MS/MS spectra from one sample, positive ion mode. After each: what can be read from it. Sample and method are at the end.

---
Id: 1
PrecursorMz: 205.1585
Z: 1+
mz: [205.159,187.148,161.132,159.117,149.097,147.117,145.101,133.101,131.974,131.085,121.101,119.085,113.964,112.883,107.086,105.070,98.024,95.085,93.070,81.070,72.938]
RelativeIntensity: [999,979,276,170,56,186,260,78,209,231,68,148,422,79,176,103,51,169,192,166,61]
annotation: ["C14H21O+ precursor","C14H19+ (H2O lost)","C12H17+ (C2H4O lost)","C12H15+ (C2H6O lost)","C10H13O+ (C4H8 lost)","C11H15+ (C3H6O lost)","C11H13+ (C3H8O lost)","C10H13+ (C4H8O lost)",null,"C10H11+ (C4H10O lost)","C9H13+ (C5H8O lost)","C9H11+ (C5H10O lost)",null,null,"C8H11+ (C6H10O lost)","C8H9+ (C6H12O lost)",null,"C7H11+ (C7H10O lost)","C7H9+ (C7H12O lost)","C6H9+ (C8H12O lost)",null]
ID: Ion formula C14H21O+; adduct and structure open. Eluted at 5.1 min.

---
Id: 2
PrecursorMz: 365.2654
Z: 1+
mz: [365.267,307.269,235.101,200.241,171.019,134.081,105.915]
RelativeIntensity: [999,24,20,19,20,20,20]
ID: Unknown. Eluted at 5.0 min.

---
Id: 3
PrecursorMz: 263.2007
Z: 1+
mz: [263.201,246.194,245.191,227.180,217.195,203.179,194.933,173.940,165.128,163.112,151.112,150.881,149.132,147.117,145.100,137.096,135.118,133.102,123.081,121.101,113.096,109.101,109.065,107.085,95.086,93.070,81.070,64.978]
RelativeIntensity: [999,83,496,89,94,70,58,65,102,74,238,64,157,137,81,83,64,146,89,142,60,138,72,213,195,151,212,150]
annotation: ["C17H27O2+ precursor",null,"C17H25O+ (H2O lost)","C17H23+ (2 H2O lost)","C16H25+ (CH2O2 lost)","C15H23+ (C2H4O2 lost)",null,null,"C11H17O+ (C6H10O lost)","C11H15O+ (C6H12O lost)","C10H15O+ (C7H12O lost)",null,"C11H17+ (C6H10O2 lost)","C11H15+ (C6H12O2 lost)",null,"C9H13O+ (C8H14O lost)","C10H15+ (C7H12O2 lost)","C10H13+ (C7H14O2 lost)","C8H11O+ (C9H16O lost)","C9H13+ (C8H14O2 lost)","C7H13O+ (C10H14O lost)","C8H13+ (C9H14O2 lost)","C7H9O+ (C10H18O lost)","C8H11+ (C9H16O2 lost)","C7H11+ (C10H16O2 lost)","C7H9+ (C10H18O2 lost)","C6H9+ (C11H18O2 lost)",null]
ID: Ion formula C17H27O2+; adduct and structure open. Eluted at 4.6 min.

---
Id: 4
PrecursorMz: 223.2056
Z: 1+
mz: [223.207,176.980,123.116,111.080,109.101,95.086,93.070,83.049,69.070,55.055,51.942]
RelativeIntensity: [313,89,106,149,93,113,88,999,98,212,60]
annotation: ["C15H27O+ precursor",null,"C9H15+ (C6H12O lost)","C7H11O+ (C8H16 lost)","C8H13+ (C7H14O lost)","C7H11+ (C8H16O lost)","C7H9+ (C8H18O lost)","C5H7O+ (C10H20 lost)","C5H9+ (C10H18O lost)","C4H7+ (C11H20O lost)",null]
ID: Ion formula C15H27O+; adduct and structure open. Eluted at 5.2 min.

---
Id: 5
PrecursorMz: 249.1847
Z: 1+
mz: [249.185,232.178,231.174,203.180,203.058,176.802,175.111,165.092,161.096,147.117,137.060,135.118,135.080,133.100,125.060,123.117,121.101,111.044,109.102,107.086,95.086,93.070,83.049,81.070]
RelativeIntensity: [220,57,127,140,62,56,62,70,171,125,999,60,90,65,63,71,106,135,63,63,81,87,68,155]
annotation: ["C16H25O2+ precursor",null,"C16H23O+ (H2O lost)","C15H23+ (CH2O2 lost)",null,null,null,"C10H13O2+ (C6H12 lost)","C11H13O+ (C5H12O lost)","C11H15+ (C5H10O2 lost)","C8H9O2+ (C8H16 lost)","C10H15+ (C6H10O2 lost)","C9H11O+ (C7H14O lost)",null,"C7H9O2+ (C9H16 lost)","C9H15+ (C7H10O2 lost)","C9H13+ (C7H12O2 lost)","C6H7O2+ (C10H18 lost)","C8H13+ (C8H12O2 lost)","C8H11+ (C8H14O2 lost)","C7H11+ (C9H14O2 lost)","C7H9+ (C9H16O2 lost)","C5H7O+ (C11H18O lost)","C6H9+ (C10H16O2 lost)"]
ID: Ion formula C16H25O2+; adduct and structure open. Eluted at 5.0 min.

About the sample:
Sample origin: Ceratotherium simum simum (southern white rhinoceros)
Acquired on: Q Exactive
Latitude and longitude as deposited: 32.88 N, 117.23 W
Sex: female
Extract: methanol-water (1:1)
Material: feces
Health: healthy
Method: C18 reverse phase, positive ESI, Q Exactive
Setting: zoo
Project: SD Zoo - Rhino fecal samples 2019
